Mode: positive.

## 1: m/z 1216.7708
1094.7422:3 1112.7574:8[C59H106N3O16+] 1113.7649:3 1136.7555:13[C61H106N3O16+] 1137.7640:4 1154.7683:34[C61H108N3O17+] 1155.7701:8 1171.7926:3 1172.7780:81[C61H110N3O18+] 1173.7820:19 1180.7480:13[C62H106N3O18+] 1181.7511:4 1198.7582:33[C62H108N3O19+] 1199.7598:8 1216.7684:100[C62H110N3O20+ precursor]
Interpretation: Likely formula C62H109N3O20 ([M+H]+, ion C62H110N3O20+). Retention time: 421 s.
Structure candidates for C62H109N3O20 [M+H]+, most likely first: Malolactomycin C, CNC(=N)NCCCCCC=C(C)CC(C)C1OC(=O)C(C)C(O)C(C)=CCC(O)C(C)C(O)CC(O)C(C)C(O)CCC(C)C(O)CC2(O)OC(CC(OC(=O)CC(=O)O)CC(O)CC(O)CC(O)C(C)C(O)C=CC=CC1C)CC(O)C2O 0.46 | CNC(=N)NCCCCCC=C(C)CC(C)C1OC(=O)C(C)C(O)C(C)=CCC(O)C(C)C(O)CC(O)C(C)C(O)CCC(C)C(O)CC2(O)OC(CC(O)CC(OC(=O)CC(=O)O)CC(O)CC(O)C(C)C(O)C=CC=CC1C)CC(O)C2O (in silico) 0.04 | other 0.50

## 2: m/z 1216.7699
358.3236:3 1112.7593:8[C59H106N3O16+] 1118.7489:4[C61H104N3O15+] 1136.7571:12[C61H106N3O16+] 1154.7679:38[C61H108N3O17+] 1155.7688:8 1162.7256:3 1172.7780:79[C61H110N3O18+] 1173.7821:18 1180.7451:18[C62H106N3O18+] 1181.7484:3 1198.7571:36[C62H108N3O19+] 1199.7576:8 1216.7683:100[C62H110N3O20+ precursor]
Interpretation: Likely formula C62H109N3O20 ([M+H]+, ion C62H110N3O20+). Retention time: 426 s.
Structure candidates for C62H109N3O20 [M+H]+, most likely first: Malolactomycin C, CNC(=N)NCCCCCC=C(C)CC(C)C1OC(=O)C(C)C(O)C(C)=CCC(O)C(C)C(O)CC(O)C(C)C(O)CCC(C)C(O)CC2(O)OC(CC(OC(=O)CC(=O)O)CC(O)CC(O)CC(O)C(C)C(O)C=CC=CC1C)CC(O)C2O 0.46 | CNC(=N)NCCCCCC=C(C)CC(C)C1OC(=O)C(C)C(O)C(C)=CCC(O)C(C)C(O)CC(O)C(C)C(O)CCC(C)C(O)CC2(O)OC(CC(O)CC(OC(=O)CC(=O)O)CC(O)CC(O)C(C)C(O)C=CC=CC1C)CC(O)C2O (in silico) 0.04 | other 0.50

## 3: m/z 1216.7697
358.3235:4 552.5087:3 1112.7609:7[C59H106N3O16+] 1136.7542:16 1154.7668:39[C61H108N3O17+] 1155.7699:7 1171.8036:4 1172.7782:92[C61H110N3O18+] 1173.7837:20 1180.7463:13[C62H106N3O18+] 1181.7476:4 1198.7566:39[C62H108N3O19+] 1199.7622:10 1216.7688:100[C62H110N3O20+ precursor]
Interpretation: Likely formula C62H109N3O20 ([M+H]+, ion C62H110N3O20+). Retention time: 431 s.
Structure candidates for C62H109N3O20 [M+H]+, most likely first: Malolactomycin C, CNC(=N)NCCCCCC=C(C)CC(C)C1OC(=O)C(C)C(O)C(C)=CCC(O)C(C)C(O)CC(O)C(C)C(O)CCC(C)C(O)CC2(O)OC(CC(OC(=O)CC(=O)O)CC(O)CC(O)CC(O)C(C)C(O)C=CC=CC1C)CC(O)C2O 0.46 | CNC(=N)NCCCCCC=C(C)CC(C)C1OC(=O)C(C)C(O)C(C)=CCC(O)C(C)C(O)CC(O)C(C)C(O)CCC(C)C(O)CC2(O)OC(CC(O)CC(OC(=O)CC(=O)O)CC(O)CC(O)C(C)C(O)C=CC=CC1C)CC(O)C2O (in silico) 0.04 | other 0.50

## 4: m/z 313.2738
109.1013:11[C8H13+] 111.0805:3[C7H11O+] 111.1169:3[C8H15+] 121.1015:3[C9H13+] 123.0417:2 123.0804:8[C8H11O+] 123.1170:6[C9H15+] 125.0962:2[C8H13O+] 135.1167:3[C10H15+] 137.0963:3[C9H13O+] 137.1326:2[C10H17+] 139.1119:2[C9H15O+] 140.0104:2 149.1326:2[C11H17+] 151.1481:3[C11H19+] 155.0469:3 169.0858:3 181.0836:4 183.0628:4 195.1005:3 209.1166:2 255.1211:2 257.2477:2[C16H33O2+] 268.2639:3 271.9838:2 277.2179:2 295.2269:4 313.2738:100[C19H37O3+ precursor]
Interpretation: The ion is C19H37O3+. Retention time: 432 s.

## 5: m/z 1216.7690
551.5044:4 552.5058:3 1112.7557:7[C59H106N3O16+] 1118.7410:3 1136.7559:12[C61H106N3O16+] 1154.7672:38[C61H108N3O17+] 1155.7651:9 1172.7777:87[C61H110N3O18+] 1173.7802:19 1180.7473:14[C62H106N3O18+] 1181.7507:3 1198.7566:40[C62H108N3O19+] 1199.7572:8 1216.7676:100[C62H110N3O20+ precursor]
Interpretation: Likely formula C62H109N3O20 ([M+H]+, ion C62H110N3O20+). Retention time: 439 s.
Structure candidates for C62H109N3O20 [M+H]+, most likely first: Malolactomycin C, CNC(=N)NCCCCCC=C(C)CC(C)C1OC(=O)C(C)C(O)C(C)=CCC(O)C(C)C(O)CC(O)C(C)C(O)CCC(C)C(O)CC2(O)OC(CC(OC(=O)CC(=O)O)CC(O)CC(O)CC(O)C(C)C(O)C=CC=CC1C)CC(O)C2O 0.46 | CNC(=N)NCCCCCC=C(C)CC(C)C1OC(=O)C(C)C(O)C(C)=CCC(O)C(C)C(O)CC(O)C(C)C(O)CCC(C)C(O)CC2(O)OC(CC(O)CC(OC(=O)CC(=O)O)CC(O)CC(O)C(C)C(O)C=CC=CC1C)CC(O)C2O (in silico) 0.04 | other 0.50

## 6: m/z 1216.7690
120.0809:3 285.1239:4[C16H17N2O3+] 303.1344:4[C16H19N2O4+] 358.3219:4[C23H40N3+] 398.2082:5[C22H28N3O4+] 416.2195:6 551.5031:4 552.5078:4 1112.7588:6[C59H106N3O16+] 1118.7417:3 1136.7561:15[C61H106N3O16+] 1137.7554:3 1154.7666:32[C61H108N3O17+] 1155.7740:7 1162.7334:3 1172.7782:85[C61H110N3O18+] 1173.7823:19 1180.7461:14[C62H106N3O18+] 1181.7488:3 1198.7576:33[C62H108N3O19+] 1199.7635:12 1216.7679:100[C62H110N3O20+ precursor]
Interpretation: Likely formula C62H109N3O20 ([M+H]+, ion C62H110N3O20+). Retention time: 444 s.
Structure candidates for C62H109N3O20 [M+H]+, most likely first: Malolactomycin C, CNC(=N)NCCCCCC=C(C)CC(C)C1OC(=O)C(C)C(O)C(C)=CCC(O)C(C)C(O)CC(O)C(C)C(O)CCC(C)C(O)CC2(O)OC(CC(OC(=O)CC(=O)O)CC(O)CC(O)CC(O)C(C)C(O)C=CC=CC1C)CC(O)C2O 0.46 | CNC(=N)NCCCCCC=C(C)CC(C)C1OC(=O)C(C)C(O)C(C)=CCC(O)C(C)C(O)CC(O)C(C)C(O)CCC(C)C(O)CC2(O)OC(CC(O)CC(OC(=O)CC(=O)O)CC(O)CC(O)C(C)C(O)C=CC=CC1C)CC(O)C2O (in silico) 0.04 | other 0.50

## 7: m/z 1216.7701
123.0805:3 358.3232:3 551.5037:4 552.5067:4 1094.7509:3 1112.7576:8[C59H106N3O16+] 1118.7488:5[C61H104N3O15+] 1136.7587:12[C61H106N3O16+] 1154.7679:33[C61H108N3O17+] 1155.7668:10 1172.7777:82[C61H110N3O18+] 1173.7811:19 1180.7473:15[C62H106N3O18+] 1198.7572:35[C62H108N3O19+] 1199.7576:10 1216.7681:100[C62H110N3O20+ precursor]
Interpretation: Likely formula C62H109N3O20 ([M+H]+, ion C62H110N3O20+). Retention time: 449 s.
Structure candidates for C62H109N3O20 [M+H]+, most likely first: Malolactomycin C, CNC(=N)NCCCCCC=C(C)CC(C)C1OC(=O)C(C)C(O)C(C)=CCC(O)C(C)C(O)CC(O)C(C)C(O)CCC(C)C(O)CC2(O)OC(CC(OC(=O)CC(=O)O)CC(O)CC(O)CC(O)C(C)C(O)C=CC=CC1C)CC(O)C2O 0.46 | CNC(=N)NCCCCCC=C(C)CC(C)C1OC(=O)C(C)C(O)C(C)=CCC(O)C(C)C(O)CC(O)C(C)C(O)CCC(C)C(O)CC2(O)OC(CC(O)CC(OC(=O)CC(=O)O)CC(O)CC(O)C(C)C(O)C=CC=CC1C)CC(O)C2O (in silico) 0.04 | other 0.50

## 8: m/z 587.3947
107.0855:33[C8H11+] 109.1012:60[C8H13+] 111.0805:11[C7H11O+] 119.0855:10[C9H11+] 121.1012:29[C9H13+] 123.0805:36[C8H11O+] 123.1169:13[C9H15+] 125.0960:10[C8H13O+] 133.1012:11[C10H13+] 137.0961:10[C9H13O+] 145.1011:9[C11H13+] 149.1325:74[C11H17+] 153.1274:14[C10H17O+] 157.1013:7[C12H13+] 159.1170:17[C12H15+] 165.1276:13[C11H17O+] 167.1431:62[C11H19O+] 173.1326:8[C13H17+] 177.0912:11[C11H13O2+] 187.1117:13[C13H15O+] 215.1066:10[C14H15O2+] 229.1224:8[C15H17O2+] 245.1174:14[C15H17O3+] 289.2162:100[C19H29O2+] 290.2193:8 303.2318:9[C20H31O2+] 327.2895:22[C20H39O3+] 587.3937:8[C35H55O7+ precursor]
Interpretation: Likely formula C35H54O7 ([M+H]+, ion C35H55O7+). Retention time: 451 s.

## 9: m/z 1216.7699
358.3236:4 551.5050:6 552.5070:4 1112.7576:8[C59H106N3O16+] 1118.7467:3 1136.7563:13[C61H106N3O16+] 1137.7628:5 1154.7670:45[C61H108N3O17+] 1155.7672:6 1162.7428:3 1172.7780:86[C61H110N3O18+] 1173.7820:21 1180.7491:14[C62H106N3O18+] 1198.7578:37[C62H108N3O19+] 1199.7612:9 1216.7678:100[C62H110N3O20+ precursor]
Interpretation: Likely formula C62H109N3O20 ([M+H]+, ion C62H110N3O20+). Retention time: 454 s.
Structure candidates for C62H109N3O20 [M+H]+, most likely first: Malolactomycin C, CNC(=N)NCCCCCC=C(C)CC(C)C1OC(=O)C(C)C(O)C(C)=CCC(O)C(C)C(O)CC(O)C(C)C(O)CCC(C)C(O)CC2(O)OC(CC(OC(=O)CC(=O)O)CC(O)CC(O)CC(O)C(C)C(O)C=CC=CC1C)CC(O)C2O 0.46 | CNC(=N)NCCCCCC=C(C)CC(C)C1OC(=O)C(C)C(O)C(C)=CCC(O)C(C)C(O)CC(O)C(C)C(O)CCC(C)C(O)CC2(O)OC(CC(O)CC(OC(=O)CC(=O)O)CC(O)CC(O)C(C)C(O)C=CC=CC1C)CC(O)C2O (in silico) 0.04 | other 0.50

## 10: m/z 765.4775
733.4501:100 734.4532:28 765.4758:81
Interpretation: No annotation. Retention time: 455 s.

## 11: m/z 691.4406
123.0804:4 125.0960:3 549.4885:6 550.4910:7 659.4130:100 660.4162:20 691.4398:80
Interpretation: No confident match or formula. Retention time: 458 s.

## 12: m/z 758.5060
107.0857:21[C8H11+] 109.1012:19[C8H13+] 123.0415:17 123.0804:33[C8H11O+] 125.0962:76[C8H13O+] 137.0958:16[C9H13O+] 149.0962:28[C10H13O+] 167.1066:28[C10H15O2+] 207.1376:22[C13H19O2+] 247.1696:28[C16H23O2+] 263.1638:16[C16H23O3+] 265.1800:60[C16H25O3+] 293.2114:15[C18H29O3+] 331.2270:30[C21H31O3+] 349.2368:15[C21H33O4+] 389.2687:39[C24H37O4+] 407.2790:40[C24H39O5+] 461.3270:39[C28H45O5+] 495.3099:15 513.3215:22 515.3376:16 637.4110:39 638.4116:14 641.4020:20 655.4207:57[C39H59O8+] 673.4323:100[C39H61O9+] 674.4366:26 691.4409:23[C39H63O10+]
Interpretation: Likely formula C40H68O12 ([M+NH4]+, ion C40H72NO12+). Retention time: 458 s.

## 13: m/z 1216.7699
551.5021:7 552.5090:5 1094.7520:3 1112.7550:9 1118.7444:3 1130.7661:2 1136.7572:14[C61H106N3O16+] 1149.8397:2 1154.7672:37[C61H108N3O17+] 1155.7753:8 1162.7322:3 1172.7782:81[C61H110N3O18+] 1173.7826:16 1180.7472:14[C62H106N3O18+] 1181.7499:3 1198.7565:36[C62H108N3O19+] 1199.7598:7 1216.7681:100[C62H110N3O20+ precursor]
Interpretation: Likely formula C62H109N3O20 ([M+H]+, ion C62H110N3O20+). Retention time: 460 s.
Structure candidates for C62H109N3O20 [M+H]+, most likely first: Malolactomycin C, CNC(=N)NCCCCCC=C(C)CC(C)C1OC(=O)C(C)C(O)C(C)=CCC(O)C(C)C(O)CC(O)C(C)C(O)CCC(C)C(O)CC2(O)OC(CC(OC(=O)CC(=O)O)CC(O)CC(O)CC(O)C(C)C(O)C=CC=CC1C)CC(O)C2O 0.46 | CNC(=N)NCCCCCC=C(C)CC(C)C1OC(=O)C(C)C(O)C(C)=CCC(O)C(C)C(O)CC(O)C(C)C(O)CCC(C)C(O)CC2(O)OC(CC(O)CC(OC(=O)CC(=O)O)CC(O)CC(O)C(C)C(O)C=CC=CC1C)CC(O)C2O (in silico) 0.04 | other 0.50

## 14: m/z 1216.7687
109.1013:3 123.0807:4[C8H11O+] 251.1644:3 267.2111:3 285.2219:6[C20H29O+] 286.2250:5 551.5047:7 552.5068:5 1112.7555:10[C59H106N3O16+] 1136.7561:14[C61H106N3O16+] 1137.7593:4 1154.7692:35[C61H108N3O17+] 1155.7661:6 1162.7435:4 1171.8010:3 1172.7776:91[C61H110N3O18+] 1173.7809:18 1180.7473:13[C62H106N3O18+] 1198.7587:31[C62H108N3O19+] 1199.7600:8 1216.7678:100[C62H110N3O20+ precursor]
Interpretation: Likely formula C62H109N3O20 ([M+H]+, ion C62H110N3O20+). Retention time: 466 s.
Structure candidates for C62H109N3O20 [M+H]+, most likely first: Malolactomycin C, CNC(=N)NCCCCCC=C(C)CC(C)C1OC(=O)C(C)C(O)C(C)=CCC(O)C(C)C(O)CC(O)C(C)C(O)CCC(C)C(O)CC2(O)OC(CC(OC(=O)CC(=O)O)CC(O)CC(O)CC(O)C(C)C(O)C=CC=CC1C)CC(O)C2O 0.46 | CNC(=N)NCCCCCC=C(C)CC(C)C1OC(=O)C(C)C(O)C(C)=CCC(O)C(C)C(O)CC(O)C(C)C(O)CCC(C)C(O)CC2(O)OC(CC(O)CC(OC(=O)CC(=O)O)CC(O)CC(O)C(C)C(O)C=CC=CC1C)CC(O)C2O (in silico) 0.04 | other 0.50

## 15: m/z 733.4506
109.1013:1[C8H13+] 123.0805:1[C8H11O+] 133.0858:1 579.4977:1 591.5355:1 592.5388:1 593.5123:1 593.5530:2 701.4240:6[C38H62NaO10+] 702.4275:2 715.4391:12[C39H64NaO10+] 716.4430:2 733.4498:100[C39H66NaO11+ precursor]
Interpretation: Likely formula C39H66O11 ([M+Na]+, ion C39H66NaO11+). This ion alone may not settle the call. Retention time: 466 s.

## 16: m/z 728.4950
107.0856:22[C8H11+] 123.0805:15[C8H11O+] 125.0962:63[C8H13O+] 137.0961:14[C9H13O+] 149.0962:25[C10H13O+] 165.1278:12[C11H17O+] 193.1227:11[C12H17O2+] 233.1535:20[C15H21O2+] 251.1643:27[C15H23O3+] 279.1954:19[C17H27O3+] 293.2113:20[C18H29O3+] 317.2116:28[C20H29O3+] 321.2060:16[C19H29O4+] 335.2224:11[C20H31O4+] 429.3006:14 435.3105:43[C26H43O5+] 436.3138:11 447.3111:19[C27H43O5+] 501.3204:11 607.4001:19 625.4103:58[C38H57O7+] 626.4124:13 633.4364:14[C37H61O8+] 643.4209:100[C38H59O8+] 644.4250:26 657.4352:12[C39H61O8+] 661.4313:25[C38H61O9+] 711.4450:31
Interpretation: Likely formula C39H66O11 ([M+NH4]+, ion C39H70NO11+). Retention time: 466 s.

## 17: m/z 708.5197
109.1013:6[C8H13+] 123.0805:4[C8H11O+] 125.0961:4 279.1590:3 315.2533:3 327.2897:9[C20H39O3+] 567.4984:100[C35H67O5+] 568.5018:22 593.3816:3
Interpretation: The ion is C37H75NO9P+. Retention time: 468 s.

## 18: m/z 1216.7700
123.0805:2 551.5044:7 552.5075:7 1112.7555:8[C59H106N3O16+] 1136.7524:13[C58H108N2O19+•] 1137.7552:3 1154.7650:31 1155.7703:9 1172.7781:80[C61H110N3O18+] 1173.7782:18 1180.7435:10 1198.7556:30[C62H108N3O19+] 1199.7622:6 1216.7670:100[C62H110N3O20+ precursor]
Interpretation: Likely formula C62H109N3O20 ([M+H]+, ion C62H110N3O20+). Retention time: 471 s.
Structure candidates for C62H109N3O20 [M+H]+, most likely first: Malolactomycin C, CNC(=N)NCCCCCC=C(C)CC(C)C1OC(=O)C(C)C(O)C(C)=CCC(O)C(C)C(O)CC(O)C(C)C(O)CCC(C)C(O)CC2(O)OC(CC(OC(=O)CC(=O)O)CC(O)CC(O)CC(O)C(C)C(O)C=CC=CC1C)CC(O)C2O 0.46 | CNC(=N)NCCCCCC=C(C)CC(C)C1OC(=O)C(C)C(O)C(C)=CCC(O)C(C)C(O)CC(O)C(C)C(O)CCC(C)C(O)CC2(O)OC(CC(O)CC(OC(=O)CC(=O)O)CC(O)CC(O)C(C)C(O)C=CC=CC1C)CC(O)C2O (in silico) 0.04 | other 0.50

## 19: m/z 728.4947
107.0855:12[C8H11+] 109.1012:3 123.0803:4[C8H11O+] 125.0961:45[C8H13O+] 127.1117:4 149.0961:13[C10H13O+] 165.1274:4 167.1067:3 183.1380:5[C11H19O2+] 247.1692:13[C16H23O2+] 251.1642:3 265.1798:12[C16H25O3+] 275.2006:18[C18H27O2+] 293.2111:45[C18H29O3+] 294.2145:4 331.2266:5[C21H31O3+] 399.2895:17[C26H39O3+] 417.2999:27[C26H41O4+] 418.3033:5 435.3106:100[C26H43O5+] 436.3139:18 515.3372:3 639.4256:6[C39H59O7+] 657.4362:12[C39H61O8+] 658.4394:3 675.4467:3
Interpretation: Likely formula C39H66O11 ([M+NH4]+, ion C39H70NO11+). Retention time: 472 s.
Structure candidates for C39H66O11 [M+NH4]+, most likely first: O-Demethylabierixin, CC(=CC(C)C(=O)O)CCC(O)CC1CC(O)C(C)C2(O1)OC(C)(C1CCC(C)(C3OC(C4OC(O)(CO)C(C)CC4C)CC3C)O1)CC2C 0.16 | CC1CC(C)C(O)(CO)OC1C1CC(C)C(C2(C)CCC(C3(C)CC(C)C4(OC(CC5CCC(C)C(C(C)C(=O)O)O5)CC(O)C4C)O3)O2)O1 (in silico) 0.05 | other 0.79

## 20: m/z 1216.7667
111.0805:3 123.0805:4[C8H11O+] 358.3228:4[C23H40N3+] 432.3570:3 435.3099:3 481.5786:3 551.5038:6 552.5068:5 985.5385:3 1045.1871:3 1094.7499:3 1112.7562:8[C59H106N3O16+] 1118.7520:5 1136.7531:15[C58H108N2O19+•] 1137.7678:3 1154.7657:30 1155.7714:8 1162.7269:4 1172.7773:87[C61H110N3O18+] 1173.7826:20 1180.7480:14[C62H106N3O18+] 1181.7509:3 1198.7573:34[C62H108N3O19+] 1199.7581:9 1216.7665:100[C62H110N3O20+ precursor]
Interpretation: Likely formula C62H109N3O20 ([M+H]+, ion C62H110N3O20+). Retention time: 473 s.
Structure candidates for C62H109N3O20 [M+H]+, most likely first: Malolactomycin C, CNC(=N)NCCCCCC=C(C)CC(C)C1OC(=O)C(C)C(O)C(C)=CCC(O)C(C)C(O)CC(O)C(C)C(O)CCC(C)C(O)CC2(O)OC(CC(OC(=O)CC(=O)O)CC(O)CC(O)CC(O)C(C)C(O)C=CC=CC1C)CC(O)C2O 0.46 | CNC(=N)NCCCCCC=C(C)CC(C)C1OC(=O)C(C)C(O)C(C)=CCC(O)C(C)C(O)CC(O)C(C)C(O)CCC(C)C(O)CC2(O)OC(CC(O)CC(OC(=O)CC(=O)O)CC(O)CC(O)C(C)C(O)C=CC=CC1C)CC(O)C2O (in silico) 0.04 | other 0.50

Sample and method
Sample origin: Streptomyces sp.
Instrument: Q Exactive
Study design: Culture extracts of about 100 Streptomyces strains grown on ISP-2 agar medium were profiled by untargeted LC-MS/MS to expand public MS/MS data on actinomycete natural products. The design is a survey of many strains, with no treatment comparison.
Medium: ISP-2 agar
Time: 14 days
Extract: methanol
Material: culture extract
Method: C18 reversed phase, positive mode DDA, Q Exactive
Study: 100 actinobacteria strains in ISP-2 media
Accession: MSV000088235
